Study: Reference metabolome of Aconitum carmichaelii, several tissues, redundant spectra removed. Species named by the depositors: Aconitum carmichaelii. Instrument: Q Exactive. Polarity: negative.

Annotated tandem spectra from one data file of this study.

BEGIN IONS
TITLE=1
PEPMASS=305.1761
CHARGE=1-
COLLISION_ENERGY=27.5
305.1759 100 C18H25O4- (precursor)
288.1689 6
287.1654 79 C18H23O3- (loss of H2O)
249.1497 12 C15H21O3- (loss of C3H4O)
243.1752 11 C17H23O- (loss of CH2O3)
233.1180 8 C14H17O3- (loss of C4H8O)
205.1595 10 C14H21O-
189.1286 13 C13H17O-
165.0920 10 C10H13O2-
135.0820 4 C9H11O-
121.0661 4 C8H9O-
109.0660 17 C7H9O-
95.0503 17 C6H7O-
93.0347 4 C6H5O-
71.0502 39 C4H7O-
59.0137 3 C2H3O2-
END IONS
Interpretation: C18H25O4-; most likely C18H26O4 as [M-H]-. No structure assigned. (p = 0.99).
Possible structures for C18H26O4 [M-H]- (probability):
CCC(O)C=CC1C(=O)C=CC1CC=CCCCCC(=O)O (0.09)
CCC(=O)C=CC1=C(CCCCCCCC(=O)O)C(=O)CC1 (in silico) (0.05)
other (0.86)

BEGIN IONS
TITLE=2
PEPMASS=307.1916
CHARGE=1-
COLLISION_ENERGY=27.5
307.1917 53 C18H27O4- (precursor)
290.1846 6
289.1811 100 C18H25O3- (loss of H2O)
245.1911 37 C17H25O- (loss of CH2O3)
225.1135 7 C12H17O4- (loss of C6H10)
207.1026 8 C12H15O3-
191.1441 13 C13H19O-
185.1183 14 C10H17O3-
163.1129 8 C11H15O-
137.0974 5 C9H13O-
125.0975 7 C8H13O-
123.0452 6 C7H7O2-
97.0295 4 C5H5O2-
81.0347 4 C5H5O-
59.0137 5 C2H3O2-
END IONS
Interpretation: C18H27O4-; most likely C18H28O4 as [M-H]-. No structure assigned. (p = 0.98)

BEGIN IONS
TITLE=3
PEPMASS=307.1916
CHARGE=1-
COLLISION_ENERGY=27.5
307.1916 38 C18H27O4- (precursor)
290.1840 8
289.1812 100 C18H25O3- (loss of H2O)
245.1912 26 C17H25O- (loss of CH2O3)
225.1129 7 C12H17O4- (loss of C6H10)
207.1033 7 C12H15O3-
191.1444 14 C13H19O-
185.1182 11 C10H17O3-
163.1130 7 C11H15O-
137.0972 6 C9H13O-
125.0973 5 C8H13O-
123.0456 5 C7H7O2-
109.0660 5 C7H9O-
81.0345 4 C5H5O-
END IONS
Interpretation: C18H27O4-; most likely C18H28O4 as [M-H]-. No structure assigned. (p = 0.98)

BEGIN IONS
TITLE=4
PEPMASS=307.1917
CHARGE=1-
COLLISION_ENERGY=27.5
307.1917 100 C18H27O4- (precursor)
289.1812 42 C18H25O3- (loss of H2O)
279.1972 4 C17H27O3- (loss of CO)
271.1705 4 C18H23O2- (loss of 2 H2O)
263.2015 6 C17H27O2- (loss of CO2)
245.1910 23 C17H25O- (loss of CH2O3)
224.1056 2
191.1444 6 C13H19O-
181.1232 2 C11H17O2-
179.0722 2 C10H11O3-
179.0364 3
168.1143 2
167.1081 3 C10H15O2-
155.1082 11 C9H15O2-
153.0930 3 C9H13O2-
151.1128 3 C10H15O-
143.0304 2
135.0452 4 C8H7O2-
123.0819 6 C8H11O-
74.0580 2
59.0139 6 C2H3O2-
57.0345 2 C3H5O-
END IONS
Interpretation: C18H27O4-; most likely C18H28O4 as [M-H]-. No structure assigned. (p = 0.95)

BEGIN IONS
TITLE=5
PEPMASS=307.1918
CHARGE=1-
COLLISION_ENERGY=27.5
307.1914 68 C18H27O4- (precursor)
290.1850 5
289.1811 100 C18H25O3- (loss of H2O)
261.1863 5 C17H25O2- (loss of CH2O2)
245.1911 46 C17H25O- (loss of CH2O3)
235.1345 12 C14H19O3- (loss of C4H8O)
209.1186 13 C12H17O3- (loss of C6H10O)
199.1345 5 C11H19O3-
191.1448 7 C13H19O-
165.1286 6 C11H17O-
151.1133 8 C10H15O-
123.0820 8 C8H11O-
123.0455 5 C7H7O2-
97.0660 5 C6H9O-
97.0296 7 C5H5O2-
95.0502 4 C6H7O-
71.0503 5 C4H7O-
59.0137 7 C2H3O2-
END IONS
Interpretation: C18H27O4-; most likely C18H28O4 as [M-H]-. No structure assigned. (p = 0.99)

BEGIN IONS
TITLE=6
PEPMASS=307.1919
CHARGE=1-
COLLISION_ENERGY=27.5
307.1917 69 C18H27O4- (precursor)
290.1844 8
289.1811 100 C18H25O3- (loss of H2O)
271.1709 5 C18H23O2- (loss of 2 H2O)
263.2023 6 C17H27O2- (loss of CO2)
245.1912 42 C17H25O- (loss of CH2O3)
225.1134 8 C12H17O4- (loss of C6H10)
209.1185 25 C12H17O3- (loss of C6H10O)
207.1029 9 C12H15O3-
191.1444 16 C13H19O-
185.1185 20 C10H17O3-
181.1239 5 C11H17O2-
163.1131 14 C11H15O-
137.0975 12 C9H13O-
125.0973 13 C8H13O-
123.0455 10 C7H7O2-
97.0660 9 C6H9O-
83.0140 5 C4H3O2-
81.0347 6 C5H5O-
59.0139 6 C2H3O2-
57.0345 4 C3H5O-
END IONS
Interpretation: C18H27O4-; most likely C18H28O4 as [M-H]-. No structure assigned. (p = 1.00)

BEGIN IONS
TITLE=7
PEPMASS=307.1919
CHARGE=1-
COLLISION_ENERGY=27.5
307.1919 100 C18H27O4- (precursor)
289.1811 41 C18H25O3- (loss of H2O)
263.2025 10 C17H27O2- (loss of CO2)
245.1912 33 C17H25O- (loss of CH2O3)
209.1186 30 C12H17O3- (loss of C6H10O)
205.1243 4 C13H17O2-
191.1447 6 C13H19O-
191.1069 5
181.1233 16 C11H17O2-
179.1081 4 C11H15O2-
165.1284 15 C11H17O-
163.1132 4 C11H15O-
155.1077 13 C9H15O2-
151.1128 13 C10H15O-
125.0973 4 C8H13O-
123.0819 4 C8H11O-
111.0819 7 C7H11O-
97.0658 15 C6H9O-
83.0503 4 C5H7O-
71.0138 5 C3H3O2-
59.0138 9 C2H3O2-
57.0344 7 C3H5O-
END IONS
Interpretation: C18H27O4-; most likely C18H28O4 as [M-H]-. No structure assigned. (p = 1.00)

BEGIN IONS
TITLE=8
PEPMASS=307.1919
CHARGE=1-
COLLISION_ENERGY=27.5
307.1918 100 C18H27O4- (precursor)
290.1845 4
289.1814 56 C18H25O3- (loss of H2O)
271.1708 4 C18H23O2- (loss of 2 H2O)
263.2023 9 C17H27O2- (loss of CO2)
246.1949 3
245.1914 29 C17H25O- (loss of CH2O3)
191.1443 9 C13H19O-
185.1188 3 C10H17O3-
177.1285 3 C12H17O-
167.1076 3 C10H15O2-
163.1130 3 C11H15O-
155.1084 9 C9H15O2-
153.0919 2 C9H13O2-
151.1132 5 C10H15O-
149.0974 3 C10H13O-
137.0971 3 C9H13O-
127.0767 3 C7H11O2-
125.0974 4 C8H13O-
111.0817 3 C7H11O-
109.0660 3 C7H9O-
59.0138 5 C2H3O2-
END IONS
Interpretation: C18H27O4-; most likely C18H28O4 as [M-H]-. No structure assigned. (p = 0.99)

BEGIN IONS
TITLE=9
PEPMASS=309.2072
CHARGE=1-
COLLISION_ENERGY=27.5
309.2067 87 C18H29O4- (precursor)
292.2002 9
291.1969 100 C18H27O3- (loss of H2O)
247.2068 9 C17H27O- (loss of CH2O3)
209.1545 7 C13H21O2-
181.1238 4 C11H17O2-
165.1284 8 C11H17O-
163.1129 7 C11H15O-
152.0842 8
END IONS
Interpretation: Composition C18H29O4-; not identified further. (p = 1.00)

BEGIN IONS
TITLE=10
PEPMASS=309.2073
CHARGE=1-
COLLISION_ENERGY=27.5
309.2073 100 C18H29O4- (precursor)
292.2010 6
291.1968 82 C18H27O3- (loss of H2O)
273.1875 4 C18H25O2- (loss of 2 H2O)
251.1657 7 C15H23O3- (loss of C3H6O)
239.1291 5 C13H19O4- (loss of C5H10)
221.1195 3 C13H17O3- (loss of C5H12O)
211.1341 33 C12H19O3- (loss of C6H10O)
195.1391 4 C12H19O2-
185.1189 8 C10H17O3-
171.1030 39 C9H15O3-
137.0973 20 C9H13O-
125.0975 7 C8H13O-
121.1023 6 C9H13-
111.0817 5 C7H11O-
97.0296 61 C5H5O2-
85.0295 5 C4H5O2-
83.0505 3 C5H7O-
69.0346 5 C4H5O-
END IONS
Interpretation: Composition C18H29O4-; not identified further. (p = 1.00)

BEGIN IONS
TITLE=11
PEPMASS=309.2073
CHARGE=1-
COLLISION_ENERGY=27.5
309.2073 51 C18H29O4- (precursor)
292.2005 9
291.1968 100 C18H27O3- (loss of H2O)
247.2070 5 C17H27O- (loss of CH2O3)
END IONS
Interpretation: Composition C18H29O4-; not identified further. Class: Fatty Acyls. (p = 1.00)

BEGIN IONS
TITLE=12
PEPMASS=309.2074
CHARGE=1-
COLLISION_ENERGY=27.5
309.2072 100 C18H29O4- (precursor)
292.2003 5
291.1968 78 C18H27O3- (loss of H2O)
265.2173 63 C17H29O2- (loss of CO2)
247.2070 9 C17H27O- (loss of CH2O3)
209.1551 17 C13H21O2-
193.1233 22 C12H17O2-
171.1028 31 C9H15O3-
155.1079 33 C9H15O2-
153.0921 8 C9H13O2-
152.0843 16 C9H12O2-•
151.0769 6 C9H11O2-
151.0404 6 C8H7O3-
139.1126 5 C9H15O-
137.0972 33 C9H13O-
115.0769 5 C6H11O2-
109.0659 5 C7H9O-
99.0818 5 C6H11O-
84.0217 10
83.0503 20 C5H7O-
81.0345 5 C5H5O-
80.0268 7
END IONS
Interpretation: Composition C18H29O4-; not identified further. (p = 1.00)

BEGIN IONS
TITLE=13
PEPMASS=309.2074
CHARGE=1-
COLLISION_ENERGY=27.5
309.2065 45 C18H29O4- (precursor)
292.1995 6
291.1968 100 C18H27O3- (loss of H2O)
273.1852 5 C18H25O2- (loss of 2 H2O)
247.2068 13 C17H27O- (loss of CH2O3)
209.1540 5 C13H21O2-
209.1185 44 C12H17O3-
193.1600 5 C13H21O-
181.1233 4 C11H17O2-
167.1074 6 C10H15O2-
165.1286 15 C11H17O-
163.1130 6 C11H15O-
139.1131 10 C9H15O-
125.0972 10 C8H13O-
83.0139 7 C4H3O2-
END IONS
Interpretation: Composition C18H29O4-; not identified further. Class: Fatty Acyls. (p = 1.00)

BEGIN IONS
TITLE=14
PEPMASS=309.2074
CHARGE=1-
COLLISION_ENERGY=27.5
309.2074 100 C18H29O4- (precursor)
292.2001 6
291.1970 77 C18H27O3- (loss of H2O)
273.1858 5 C18H25O2- (loss of 2 H2O)
247.2070 7 C17H27O- (loss of CH2O3)
229.1964 4 C17H25- (loss of CH4O4)
179.1445 3 C12H19O-
175.1494 3 C13H19-
173.0821 31 C8H13O4-
165.1285 5 C11H17O-
163.1130 5 C11H15O-
135.1182 10 C10H15-
129.0922 3 C7H13O2-
115.0402 21 C5H7O3-
111.0816 5 C7H11O-
99.0817 4 C6H11O-
71.0503 7 C4H7O-
59.0138 10 C2H3O2-
END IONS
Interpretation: Composition C18H29O4-; not identified further. Class: Fatty Acyls. (p = 1.00)

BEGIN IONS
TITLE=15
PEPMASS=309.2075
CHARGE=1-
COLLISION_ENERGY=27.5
309.2073 100 C18H29O4- (precursor)
292.2003 3
291.1969 40 C18H27O3- (loss of H2O)
273.1859 3 C18H25O2- (loss of 2 H2O)
247.2072 6 C17H27O- (loss of CH2O3)
207.1393 2 C13H19O2-
197.1187 4 C11H17O3-
181.1236 4 C11H17O2-
179.1446 2 C12H19O-
155.1082 2 C9H15O2-
153.1287 5 C10H17O-
127.1130 2 C8H15O-
125.0973 2 C8H13O-
111.0813 3 C7H11O-
END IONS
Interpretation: Composition C18H29O4-; not identified further. Class: Fatty Acyls. (p = 1.00)

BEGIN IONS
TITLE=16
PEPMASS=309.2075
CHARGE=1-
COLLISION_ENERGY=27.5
309.2072 39 C18H29O4- (precursor)
291.1974 21 C18H27O3- (loss of H2O)
263.2027 7 C17H27O2- (loss of CH2O2)
211.1340 10 C12H19O3- (loss of C6H10O)
199.1338 5 C11H19O3-
198.1219 6
197.1186 100 C11H17O3-
169.1233 6 C10H17O2-
111.0818 32 C7H11O-
END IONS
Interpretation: Composition C18H29O4-; not identified further. (p = 1.00)

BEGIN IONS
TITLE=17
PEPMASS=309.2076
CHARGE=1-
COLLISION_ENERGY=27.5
309.2076 100 C18H29O4- (precursor)
292.2010 3
291.1969 32 C18H27O3- (loss of H2O)
273.1856 2 C18H25O2- (loss of 2 H2O)
247.2071 3 C17H27O- (loss of CH2O3)
240.1370 2
213.1136 2 C11H17O4- (loss of C7H12)
209.1550 9 C13H21O2-
197.1181 3 C11H17O3-
193.1591 2 C13H21O-
183.1038 2 C10H15O3-
181.1239 2 C11H17O2-
167.1077 2 C10H15O2-
163.1121 2 C11H15O-
155.1078 2 C9H15O2-
153.1292 2 C10H17O-
152.0842 8 C9H12O2-•
151.0763 4 C9H11O2-
139.1131 4 C9H15O-
96.9603 28
79.9575 2
59.0138 2 C2H3O2-
END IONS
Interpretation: Composition C18H29O4-; not identified further. (p = 1.00)

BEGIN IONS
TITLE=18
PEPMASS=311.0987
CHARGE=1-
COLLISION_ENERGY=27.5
301.8033 13
211.7725 11
191.0567 22 C7H11O6-
149.0460 25 C5H9O5-
146.1729 11
120.9382 11
113.0247 12 C5H5O3-
107.0507 15
101.0247 58 C4H5O3-
99.0088 54
97.9462 12
89.0245 100 C3H5O3-
73.0295 19 C3H5O2-
71.0139 66 C3H3O2-
59.0139 82 C2H3O2-
END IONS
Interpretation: Level 3: related to the [M-H]- ion of Melibiose, OCC1OC(OCC2OC(O)C(O)C(O)C2O)C(O)C(O)C1O, with -CH2O (-30.0106 Da). So [M-H]- of C11H20O10. The formula is firmer than the structure.

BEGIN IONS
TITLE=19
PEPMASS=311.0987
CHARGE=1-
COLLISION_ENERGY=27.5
203.9061 5
191.0563 21 C7H11O6-
149.0457 33 C5H9O5-
149.0096 9
131.0350 16 C5H7O4-
113.0247 9 C5H5O3-
101.0245 49 C4H5O3-
99.0089 44
89.0246 92 C3H5O3-
85.0295 7 C4H5O2-
73.0295 29 C3H5O2-
71.0139 52 C3H3O2-
59.0139 100 C2H3O2-
END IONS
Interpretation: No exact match. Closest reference: Melibiose, OCC1OC(OCC2OC(O)C(O)C(O)C2O)C(O)C(O)C1O ([M-H]- 341.1089), shifted by -30.0106 (-CH2O). So [M-H]- of C11H20O10. The link is tentative.

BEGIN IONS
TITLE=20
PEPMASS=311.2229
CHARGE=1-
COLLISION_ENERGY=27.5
311.2229 100 C18H31O4- (precursor)
293.2123 14 C18H29O3- (loss of H2O)
275.2020 3 C18H27O2- (loss of 2 H2O)
211.1341 17 C12H19O3-
201.1131 2 C10H17O4-
199.1346 4 C11H19O3-
197.1183 8 C11H17O3-
193.1234 1 C12H17O2-
185.1185 2 C10H17O3-
183.1392 2 C11H19O2-
181.1238 5 C11H17O2-
171.1028 11 C9H15O3-
169.1235 2 C10H17O2-
167.1079 2 C10H15O2-
155.1081 2 C9H15O2-
139.1129 3 C9H15O-
129.0923 7 C7H13O2-
113.0976 3 C7H13O-
99.0814 3 C6H11O-
83.0503 1 C5H7O-
59.0137 1 C2H3O2-
57.0345 2 C3H5O-
END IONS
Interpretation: Composition C18H31O4-; not identified further. (p = 1.00)
